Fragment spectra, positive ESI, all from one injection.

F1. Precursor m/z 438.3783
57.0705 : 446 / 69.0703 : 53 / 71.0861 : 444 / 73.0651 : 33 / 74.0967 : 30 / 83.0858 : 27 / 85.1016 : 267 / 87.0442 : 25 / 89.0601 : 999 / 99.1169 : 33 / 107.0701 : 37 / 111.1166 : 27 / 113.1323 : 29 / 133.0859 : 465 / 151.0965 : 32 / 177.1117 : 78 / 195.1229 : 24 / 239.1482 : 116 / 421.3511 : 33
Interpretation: C23H52NO6+; most likely C23H48O6 as [M+NH4]+. No structure assigned. Class: Organooxygen compounds. Estimated probability 0.99. Observed at 5.8 min.
Ranked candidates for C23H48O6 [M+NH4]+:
  2-[2-[2-[2-(2-tridecoxyethoxy)ethoxy]ethoxy]ethoxy]ethanol, CCCCCCCCCCCCCOCCOCCOCCOCCOCCO 30%
  none of these 70%
Annotated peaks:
  239.1482 C10H23O6+ (C13H29N lost)
  85.1016 C6H13+
  71.0861 C5H11+
  69.0703 C5H9+
  57.0705 C4H9+

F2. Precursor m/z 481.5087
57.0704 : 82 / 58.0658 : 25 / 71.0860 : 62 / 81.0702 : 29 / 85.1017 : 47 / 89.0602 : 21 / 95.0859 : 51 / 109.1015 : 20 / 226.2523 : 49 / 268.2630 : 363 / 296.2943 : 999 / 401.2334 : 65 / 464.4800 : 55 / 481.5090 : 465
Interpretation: Best ion formula, uncertain: C31H65N2O+. Estimated probability 0.76. Observed at 5.8 min.
Annotated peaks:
  481.5090 C31H65N2O+ precursor
  296.2943 C19H38NO+ (C12H27N lost)
  268.2630 C17H34NO+
  226.2523 C15H32N+
  95.0859 C7H11+
  85.1017 C6H13+
  71.0860 C5H11+
  57.0704 C4H9+

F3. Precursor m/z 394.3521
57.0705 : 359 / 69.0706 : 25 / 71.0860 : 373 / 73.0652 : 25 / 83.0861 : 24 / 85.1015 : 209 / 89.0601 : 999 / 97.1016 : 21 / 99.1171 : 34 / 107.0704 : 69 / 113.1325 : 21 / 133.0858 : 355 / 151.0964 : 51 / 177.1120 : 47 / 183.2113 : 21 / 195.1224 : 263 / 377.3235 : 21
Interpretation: C21H48NO5+; most likely C21H44O5 as [M+NH4]+. No structure assigned. Class: Organooxygen compounds. Estimated probability 0.98. Observed at 5.8 min.
Ranked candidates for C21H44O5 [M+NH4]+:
  2-[2-[2-(2-tridecoxyethoxy)ethoxy]ethoxy]ethanol, CCCCCCCCCCCCCOCCOCCOCCOCCO 30%
  2-[2-[2-[2-(11-methyldodecoxy)ethoxy]ethoxy]ethoxy]ethanol, CC(C)CCCCCCCCCCOCCOCCOCCOCCO 5%
  none of these 65%
Annotated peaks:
  195.1224 C8H19O5+ (C13H29N lost)
  151.0964 C6H15O4+
  107.0704 C4H11O3+
  85.1015 C6H13+
  71.0860 C5H11+
  57.0705 C4H9+

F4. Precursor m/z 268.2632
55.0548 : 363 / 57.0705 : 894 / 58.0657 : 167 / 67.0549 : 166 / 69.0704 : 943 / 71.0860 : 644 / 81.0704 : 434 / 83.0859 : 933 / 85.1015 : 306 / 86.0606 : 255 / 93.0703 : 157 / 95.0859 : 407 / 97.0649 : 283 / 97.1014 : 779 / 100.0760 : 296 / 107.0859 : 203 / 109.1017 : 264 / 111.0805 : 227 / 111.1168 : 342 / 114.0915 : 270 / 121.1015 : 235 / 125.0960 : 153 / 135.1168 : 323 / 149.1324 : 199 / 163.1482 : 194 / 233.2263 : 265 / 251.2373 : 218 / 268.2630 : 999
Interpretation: Ion formula C17H34NO+; adduct and structure open. Class: Fatty Acyls. Estimated probability 1.00. Co-elutes with F2, which gives this ion as a fragment: possibly formed in the source. Observed at 5.8 min.
Annotated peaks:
  268.2630 C17H34NO+ precursor
  251.2373 C17H31O+ (NH3 lost)
  233.2263 C17H29+ (H2O + NH3 lost)
  135.1168 C10H15+ (C7H19NO lost)
  125.0960 C8H13O+ (C9H21N lost)
  121.1015 C9H13+ (C8H21NO lost)
  114.0915 C6H12NO+ (C11H22 lost)
  111.1168 C8H15+ (C9H19NO lost)
  111.0805 C7H11O+ (C10H23N lost)
  109.1017 C8H13+ (C9H21NO lost)
  107.0859 C8H11+ (C9H23NO lost)
  100.0760 C5H10NO+ (C12H24 lost)
  97.1014 C7H13+ (C10H21NO lost)
  97.0649 C6H9O+ (C11H25N lost)
  95.0859 C7H11+ (C10H23NO lost)
  93.0703 C7H9+ (C10H25NO lost)
  86.0606 C4H8NO+ (C13H26 lost)
  85.1015 C6H13+ (C11H21NO lost)
  83.0859 C6H11+ (C11H23NO lost)
  81.0704 C6H9+ (C11H25NO lost)
  71.0860 C5H11+ (C12H23NO lost)
  69.0704 C5H9+ (C12H25NO lost)
  67.0549 C5H7+
  58.0657 C3H8N+
  57.0705 C4H9+
  55.0548 C4H7+

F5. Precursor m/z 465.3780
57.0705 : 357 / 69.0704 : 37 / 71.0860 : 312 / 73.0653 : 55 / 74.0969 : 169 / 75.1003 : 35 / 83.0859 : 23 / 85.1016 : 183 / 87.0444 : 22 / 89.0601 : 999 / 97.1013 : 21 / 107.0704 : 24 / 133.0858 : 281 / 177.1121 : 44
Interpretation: Ion formula C25H53O7+; adduct and structure open. Class: Organooxygen compounds. Estimated probability 1.00. Observed at 5.8 min.
Annotated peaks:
  85.1016 C6H13+
  73.0653 C4H9O+
  71.0860 C5H11+
  57.0705 C4H9+

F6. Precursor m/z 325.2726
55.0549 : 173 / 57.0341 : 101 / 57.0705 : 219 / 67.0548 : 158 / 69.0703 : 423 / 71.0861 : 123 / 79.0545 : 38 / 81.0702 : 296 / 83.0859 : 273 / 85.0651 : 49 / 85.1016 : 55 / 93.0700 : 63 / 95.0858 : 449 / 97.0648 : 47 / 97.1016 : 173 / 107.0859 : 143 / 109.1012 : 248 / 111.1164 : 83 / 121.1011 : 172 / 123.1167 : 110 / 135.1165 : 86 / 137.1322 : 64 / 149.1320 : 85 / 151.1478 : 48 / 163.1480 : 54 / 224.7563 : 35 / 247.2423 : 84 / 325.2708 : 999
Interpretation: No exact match. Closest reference: MG 18:1 ([M+H-H2O]+ 339.2894), shifted by -14.0157 (-CH2). 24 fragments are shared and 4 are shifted. That gives C20H37O3+. Observed at 5.8 min.
Annotated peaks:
  325.2708 C20H37O3+ precursor
  247.2423 C18H31+ (C2H6O3 lost)
  163.1480 C12H19+ (C8H18O3 lost)
  151.1478 C11H19+ (C9H18O3 lost)
  149.1320 C11H17+ (C9H20O3 lost)
  137.1322 C10H17+ (C10H20O3 lost)
  135.1165 C10H15+ (C10H22O3 lost)
  123.1167 C9H15+
  121.1011 C9H13+
  111.1164 C8H15+
  109.1012 C8H13+
  107.0859 C8H11+
  97.1016 C7H13+
  97.0648 C6H9O+
  95.0858 C7H11+
  93.0700 C7H9+
  85.1016 C6H13+
  85.0651 C5H9O+
  83.0859 C6H11+
  81.0702 C6H9+
  79.0545 C6H7+
  71.0861 C5H11+
  69.0703 C5H9+
  67.0548 C5H7+
  57.0705 C4H9+
  57.0341 C3H5O+
  55.0549 C4H7+

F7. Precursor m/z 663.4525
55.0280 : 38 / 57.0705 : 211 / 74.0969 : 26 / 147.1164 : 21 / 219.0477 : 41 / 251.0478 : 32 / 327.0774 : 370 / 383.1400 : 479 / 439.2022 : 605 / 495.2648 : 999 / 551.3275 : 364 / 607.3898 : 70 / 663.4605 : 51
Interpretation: Unassigned. Observed at 5.9 min.

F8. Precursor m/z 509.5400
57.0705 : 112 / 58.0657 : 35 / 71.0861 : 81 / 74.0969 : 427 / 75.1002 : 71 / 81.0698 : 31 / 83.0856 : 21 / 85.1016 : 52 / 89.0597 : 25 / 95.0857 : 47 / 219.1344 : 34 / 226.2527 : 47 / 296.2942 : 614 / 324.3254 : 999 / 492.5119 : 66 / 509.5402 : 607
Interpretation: C33H69N2O+; most likely C33H68N2O as [M+H]+. No structure assigned. Estimated probability 0.75. Observed at 5.9 min.
Annotated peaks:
  509.5402 C33H69N2O+ precursor
  324.3254 C21H42NO+ (C12H27N lost)
  296.2942 C19H38NO+
  226.2527 C15H32N+
  95.0857 C7H11+
  85.1016 C6H13+
  74.0969 C4H12N+
  71.0861 C5H11+
  57.0705 C4H9+

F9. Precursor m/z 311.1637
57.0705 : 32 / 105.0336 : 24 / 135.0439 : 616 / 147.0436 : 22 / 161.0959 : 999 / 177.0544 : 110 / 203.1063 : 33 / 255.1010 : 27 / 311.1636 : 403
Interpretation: [M+H]+, C20H22O3, COc1ccc(C(=O)CC(=O)c2ccc(C(C)(C)C)cc2)cc1, Avobenzone [level 2]. Compound class: Phenylpropanoids and polyketides / Linear 1,3-diarylpropanoids. Observed at 5.9 min.
Annotated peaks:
  311.1636 C20H23O3+ precursor
  255.1010 C16H15O3+ (C4H8 lost)
  203.1063 C13H15O2+ (C7H8O lost)
  177.0544 C10H9O3+ (C10H14 lost)
  161.0959 C11H13O+ (C9H10O2 lost)
  147.0436 C9H7O2+ (C11H16O lost)
  135.0439 C8H7O2+ methylenedioxybenzyl or methoxybenzoyl
  105.0336 C7H5O+ benzoyl

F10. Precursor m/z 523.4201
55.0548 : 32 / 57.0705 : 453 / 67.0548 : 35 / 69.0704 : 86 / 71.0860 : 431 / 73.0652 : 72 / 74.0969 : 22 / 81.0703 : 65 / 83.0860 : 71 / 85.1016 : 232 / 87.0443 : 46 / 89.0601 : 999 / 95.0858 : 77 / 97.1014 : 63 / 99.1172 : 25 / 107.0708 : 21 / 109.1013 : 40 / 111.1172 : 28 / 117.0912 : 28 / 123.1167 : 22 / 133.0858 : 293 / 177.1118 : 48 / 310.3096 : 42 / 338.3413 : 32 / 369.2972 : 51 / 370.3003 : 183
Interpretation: C28H59O8+; most likely C28H58O8 as [M+H]+. No structure assigned. Class: Organooxygen compounds. Estimated probability 0.97. Observed at 5.9 min.
Ranked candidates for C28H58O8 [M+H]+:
  CCCCCCCCCCCCCCOCCOCCOCCOCCOCCOCCOCCO 48%
  CCCCCCCCCCCC(C)COCCOCCOCCOCCOCCOCCOCCO (in silico) 3%
  none of these 49%
Annotated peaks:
  109.1013 C8H13+
  97.1014 C7H13+
  95.0858 C7H11+
  87.0443 C4H7O2+
  85.1016 C6H13+
  83.0860 C6H11+
  81.0703 C6H9+
  73.0652 C4H9O+
  71.0860 C5H11+
  69.0704 C5H9+
  57.0705 C4H9+

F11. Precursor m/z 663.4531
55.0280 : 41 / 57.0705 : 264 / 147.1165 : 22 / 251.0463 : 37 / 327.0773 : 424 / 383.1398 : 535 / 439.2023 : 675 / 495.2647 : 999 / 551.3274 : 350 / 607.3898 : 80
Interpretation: No annotation. Observed at 5.9 min.

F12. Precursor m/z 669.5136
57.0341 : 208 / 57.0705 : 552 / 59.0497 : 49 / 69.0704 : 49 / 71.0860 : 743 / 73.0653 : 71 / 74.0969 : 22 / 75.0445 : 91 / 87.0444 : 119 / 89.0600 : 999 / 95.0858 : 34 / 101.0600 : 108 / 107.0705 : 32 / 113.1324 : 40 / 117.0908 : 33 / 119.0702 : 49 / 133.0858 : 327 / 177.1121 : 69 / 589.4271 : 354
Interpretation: C35H73O11+; most likely C35H72O11 as [M+H]+. No structure assigned. Class: Glycerolipids. Estimated probability 0.96. Observed at 6.0 min.
Ranked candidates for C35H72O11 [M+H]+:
  CCCCCCCCCCCCCCCOCCOCCOCCOCCOCCOCCOCCOCCOCCOCCO 11%
  none of these 89%
Annotated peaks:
  177.1121 C8H17O4+
  133.0858 C6H13O3+
  119.0702 C5H11O3+
  101.0600 C5H9O2+
  89.0600 C4H9O2+
  87.0444 C4H7O2+
  75.0445 C3H7O2+
  73.0653 C4H9O+
  71.0860 C5H11+
  69.0704 C5H9+
  59.0497 C3H7O+
  57.0705 C4H9+
  57.0341 C3H5O+

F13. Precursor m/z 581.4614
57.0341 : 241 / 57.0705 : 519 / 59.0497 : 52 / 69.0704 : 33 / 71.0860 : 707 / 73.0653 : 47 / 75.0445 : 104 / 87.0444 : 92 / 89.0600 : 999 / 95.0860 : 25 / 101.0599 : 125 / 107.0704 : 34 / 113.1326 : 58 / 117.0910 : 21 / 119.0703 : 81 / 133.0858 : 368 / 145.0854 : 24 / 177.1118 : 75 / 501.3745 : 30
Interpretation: C31H65O9+; most likely C31H64O9 as [M+H]+. No structure assigned. Class: Organooxygen compounds. Estimated probability 0.95. Observed at 6.0 min.
Ranked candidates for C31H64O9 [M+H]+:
  CCCCCCCCCCCCCCCOCCOCCOCCOCCOCCOCCOCCOCCO 46%
  none of these 54%
Annotated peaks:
  119.0703 C5H11O3+
  113.1326 C8H17+
  101.0599 C5H9O2+
  87.0444 C4H7O2+
  75.0445 C3H7O2+
  73.0653 C4H9O+
  71.0860 C5H11+
  59.0497 C3H7O+
  57.0705 C4H9+
  57.0341 C3H5O+

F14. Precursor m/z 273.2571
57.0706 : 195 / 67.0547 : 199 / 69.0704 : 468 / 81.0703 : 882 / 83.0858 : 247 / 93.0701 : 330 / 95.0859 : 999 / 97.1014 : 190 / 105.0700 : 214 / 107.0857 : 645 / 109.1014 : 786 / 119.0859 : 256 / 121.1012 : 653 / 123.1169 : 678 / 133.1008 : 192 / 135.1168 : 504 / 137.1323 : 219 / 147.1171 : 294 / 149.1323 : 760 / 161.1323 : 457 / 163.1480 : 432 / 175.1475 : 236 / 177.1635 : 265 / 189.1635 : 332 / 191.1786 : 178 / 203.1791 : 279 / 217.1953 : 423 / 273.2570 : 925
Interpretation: Ion formula C20H33+; adduct and structure open. Estimated probability 1.00. Observed at 6.0 min.
Annotated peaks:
  273.2570 C20H33+ precursor
  217.1953 C16H25+ (C4H8 lost)
  203.1791 C15H23+ (C5H10 lost)
  191.1786 C14H23+ (C6H10 lost)
  189.1635 C14H21+ (C6H12 lost)
  177.1635 C13H21+ (C7H12 lost)
  175.1475 C13H19+ (C7H14 lost)
  163.1480 C12H19+ (C8H14 lost)
  161.1323 C12H17+ (C8H16 lost)
  149.1323 C11H17+ (C9H16 lost)
  147.1171 C11H15+ (C9H18 lost)
  137.1323 C10H17+ (C10H16 lost)
  135.1168 C10H15+ (C10H18 lost)
  133.1008 C10H13+ (C10H20 lost)
  123.1169 C9H15+ (C11H18 lost)
  121.1012 C9H13+ (C11H20 lost)
  119.0859 C9H11+ (C11H22 lost)
  109.1014 C8H13+ (C12H20 lost)
  107.0857 C8H11+ (C12H22 lost)
  105.0700 C8H9+ (C12H24 lost)
  97.1014 C7H13+ (C13H20 lost)
  95.0859 C7H11+ (C13H22 lost)
  93.0701 C7H9+ (C13H24 lost)
  83.0858 C6H11+ (C14H22 lost)
  81.0703 C6H9+ (C14H24 lost)
  69.0704 C5H9+
  67.0547 C5H7+
  57.0706 C4H9+

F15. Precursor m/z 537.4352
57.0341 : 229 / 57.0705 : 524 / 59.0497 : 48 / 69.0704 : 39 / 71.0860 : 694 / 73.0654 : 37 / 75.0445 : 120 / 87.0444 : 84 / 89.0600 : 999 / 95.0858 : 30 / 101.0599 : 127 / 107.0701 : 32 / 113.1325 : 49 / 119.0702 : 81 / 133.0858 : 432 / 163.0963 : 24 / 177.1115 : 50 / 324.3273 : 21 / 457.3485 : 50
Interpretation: C29H61O8+; most likely C29H60O8 as [M+H]+. No structure assigned. Class: Organooxygen compounds. Estimated probability 0.94. Observed at 6.0 min.
Ranked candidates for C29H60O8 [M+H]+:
  CCCCCCCCCCCCCCCOCCOCCOCCOCCOCCOCCOCCO 47%
  CC(C)CCCC(C)CCCC(C)CCOCCOCCOCCOCCOCCOCCOCCO 4%
  none of these 49%
Annotated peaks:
  119.0702 C5H11O3+
  113.1325 C8H17+
  101.0599 C5H9O2+
  87.0444 C4H7O2+
  75.0445 C3H7O2+
  71.0860 C5H11+
  59.0497 C3H7O+
  57.0705 C4H9+
  57.0341 C3H5O+

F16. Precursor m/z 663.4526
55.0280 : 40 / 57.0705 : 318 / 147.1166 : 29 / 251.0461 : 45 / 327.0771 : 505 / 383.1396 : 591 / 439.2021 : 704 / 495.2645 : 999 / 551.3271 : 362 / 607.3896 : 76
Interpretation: No confident match or formula. Observed at 6.0 min.

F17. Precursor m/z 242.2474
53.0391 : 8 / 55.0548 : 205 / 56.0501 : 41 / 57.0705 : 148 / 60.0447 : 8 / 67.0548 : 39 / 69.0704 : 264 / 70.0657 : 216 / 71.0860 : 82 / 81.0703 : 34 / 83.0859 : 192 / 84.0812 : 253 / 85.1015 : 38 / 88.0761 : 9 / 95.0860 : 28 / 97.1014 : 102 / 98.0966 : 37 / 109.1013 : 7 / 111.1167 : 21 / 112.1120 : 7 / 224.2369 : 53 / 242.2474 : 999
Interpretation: C15H32NO+; most likely C15H31NO as [M+H]+. No structure assigned. Estimated probability 0.93. Observed at 6.0 min.
Annotated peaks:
  242.2474 C15H32NO+ precursor
  224.2369 C15H30N+ (H2O lost)
  111.1167 C8H15+ (C7H17NO lost)
  98.0966 C6H12N+ (C9H20O lost)
  97.1014 C7H13+ (C8H19NO lost)
  95.0860 C7H11+ (C8H21NO lost)
  85.1015 C6H13+ (C9H19NO lost)
  84.0812 C5H10N+ (C10H22O lost)
  83.0859 C6H11+ (C9H21NO lost)
  81.0703 C6H9+ (C9H23NO lost)
  71.0860 C5H11+ (C10H21NO lost)
  70.0657 C4H8N+ (C11H24O lost)
  69.0704 C5H9+ (C10H23NO lost)
  67.0548 C5H7+ (C10H25NO lost)
  57.0705 C4H9+ (C11H23NO lost)
  56.0501 C3H6N+ (C12H26O lost)
  55.0548 C4H7+ (C11H25NO lost)

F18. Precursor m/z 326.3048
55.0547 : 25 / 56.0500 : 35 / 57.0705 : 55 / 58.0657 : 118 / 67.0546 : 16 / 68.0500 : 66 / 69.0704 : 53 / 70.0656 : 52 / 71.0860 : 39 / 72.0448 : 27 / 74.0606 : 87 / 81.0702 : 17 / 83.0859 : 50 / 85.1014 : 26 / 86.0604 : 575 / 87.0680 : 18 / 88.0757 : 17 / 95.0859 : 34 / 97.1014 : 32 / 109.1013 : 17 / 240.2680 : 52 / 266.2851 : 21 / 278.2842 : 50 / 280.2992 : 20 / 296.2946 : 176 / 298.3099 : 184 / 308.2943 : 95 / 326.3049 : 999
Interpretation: C20H40NO2+; most likely C20H39NO2 as [M+H]+. No structure assigned. Estimated probability 0.80. Observed at 6.1 min.
Annotated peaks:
  326.3049 C20H40NO2+ precursor
  308.2943 C20H38NO+ (H2O lost)
  298.3099 C19H40NO+ (CO lost)
  296.2946 C19H38NO+ (CH2O lost)
  278.2842 C19H36N+ (CH4O2 lost)
  240.2680 C16H34N+ (C4H6O2 lost)
  97.1014 C7H13+
  95.0859 C7H11+
  86.0604 C4H8NO+
  85.1014 C6H13+
  83.0859 C6H11+
  74.0606 C3H8NO+
  72.0448 C3H6NO+
  71.0860 C5H11+
  70.0656 C4H8N+
  69.0704 C5H9+
  68.0500 C4H6N+
  58.0657 C3H8N+
  57.0705 C4H9+
  56.0500 C3H6N+
  55.0547 C4H7+

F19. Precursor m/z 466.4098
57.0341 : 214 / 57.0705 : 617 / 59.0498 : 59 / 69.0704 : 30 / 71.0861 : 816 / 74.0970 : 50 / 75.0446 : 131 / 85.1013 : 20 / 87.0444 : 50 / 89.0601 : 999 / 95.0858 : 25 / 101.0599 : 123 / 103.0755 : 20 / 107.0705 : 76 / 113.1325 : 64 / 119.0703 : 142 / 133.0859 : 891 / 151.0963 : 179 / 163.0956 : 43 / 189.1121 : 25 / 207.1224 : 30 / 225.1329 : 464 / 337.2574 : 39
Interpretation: C25H56NO6+; most likely C25H52O6 as [M+NH4]+. No structure assigned. Estimated probability 0.92. Observed at 6.1 min.
Annotated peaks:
  225.1329 C9H21O6+
  163.0956 C7H15O4+
  151.0963 C6H15O4+
  119.0703 C5H11O3+
  113.1325 C8H17+
  107.0705 C4H11O3+
  101.0599 C5H9O2+
  87.0444 C4H7O2+
  75.0446 C3H7O2+
  71.0861 C5H11+
  59.0498 C3H7O+
  57.0705 C4H9+
  57.0341 C3H5O+

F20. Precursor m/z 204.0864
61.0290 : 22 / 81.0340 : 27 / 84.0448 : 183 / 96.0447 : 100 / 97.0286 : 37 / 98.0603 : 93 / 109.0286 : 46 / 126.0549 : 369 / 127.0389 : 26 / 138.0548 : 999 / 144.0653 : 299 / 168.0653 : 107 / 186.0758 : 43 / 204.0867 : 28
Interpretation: C8H15NO6, seen as [M+H-H2O]+. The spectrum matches N-acetylglucosamine, CC(O)=NC1C(O)OC(CO)C(O)C1O (MSI level 2). Alternative with the same formula: N-Acetyl-D-Mannosamine (CC(=O)NC(C=O)C(O)C(O)C(O)CO). Belongs to Organooxygen compounds. Observed at 6.1 min.
Annotated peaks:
  204.0867 C8H14NO5+ precursor
  186.0758 C8H12NO4+ (H2O lost)
  168.0653 C8H10NO3+ (2 H2O lost)
  144.0653 C6H10NO3+ (C2H4O2 lost)
  138.0548 C7H8NO2+ (CH6O3 lost)
  127.0389 C6H7O3+ (C2H7NO2 lost)
  126.0549 C6H8NO2+ (C2H6O3 lost)
  109.0286 C6H5O2+ (C2H9NO3 lost)
  98.0603 C5H8NO+ (C3H6O4 lost)
  97.0286 C5H5O2+ (C3H9NO3 lost)
  96.0447 C5H6NO+ (C3H8O4 lost)
  84.0448 C4H6NO+ (C4H8O4 lost)
  81.0340 C5H5O+ (C3H9NO4 lost)
  61.0290 C2H5O2+ (C6H9NO3 lost)

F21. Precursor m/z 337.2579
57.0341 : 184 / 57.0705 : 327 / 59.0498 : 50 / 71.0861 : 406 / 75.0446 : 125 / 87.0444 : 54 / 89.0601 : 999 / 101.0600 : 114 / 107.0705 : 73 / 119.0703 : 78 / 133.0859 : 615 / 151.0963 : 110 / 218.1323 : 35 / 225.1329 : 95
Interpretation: C17H37O6+; most likely C17H36O6 as [M+H]+. No structure assigned. Class: Glycerolipids. Estimated probability 0.99. Observed at 6.1 min.
Ranked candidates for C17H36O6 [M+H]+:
  CCCCC(CC)COCC(O)COCCOCCOCCO (in silico) 12%
  CCCCCCCCOCC(O)COCCOCCOCCO (in silico) 6%
  none of these 82%
Annotated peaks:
  225.1329 C9H21O6+ (C8H16 lost)
  151.0963 C6H15O4+ (C11H22O2 lost)
  133.0859 C6H13O3+
  119.0703 C5H11O3+
  107.0705 C4H11O3+
  101.0600 C5H9O2+
  89.0601 C4H9O2+
  87.0444 C4H7O2+
  75.0446 C3H7O2+
  71.0861 C5H11+
  59.0498 C3H7O+
  57.0705 C4H9+
  57.0341 C3H5O+

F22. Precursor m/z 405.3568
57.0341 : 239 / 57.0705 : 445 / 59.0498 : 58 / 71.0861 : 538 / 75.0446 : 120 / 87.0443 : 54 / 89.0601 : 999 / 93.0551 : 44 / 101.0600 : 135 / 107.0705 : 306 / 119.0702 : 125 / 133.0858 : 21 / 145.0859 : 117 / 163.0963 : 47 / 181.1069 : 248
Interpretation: C23H49O5+; most likely C23H48O5 as [M+H]+. No structure assigned. Class: Glycerolipids. Estimated probability 0.99. Observed at 6.1 min.
Annotated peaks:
  181.1069 C7H17O5+
  163.0963 C7H15O4+
  145.0859 C7H13O3+
  119.0702 C5H11O3+
  107.0705 C4H11O3+
  101.0600 C5H9O2+
  93.0551 C3H9O3+
  87.0443 C4H7O2+
  75.0446 C3H7O2+
  71.0861 C5H11+
  59.0498 C3H7O+
  57.0705 C4H9+
  57.0341 C3H5O+

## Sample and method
Sample origin: Streptomyces sp.
Instrument: Q Exactive HF
Data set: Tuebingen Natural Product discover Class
Tags: Natural compounds, Streptomyces
Repository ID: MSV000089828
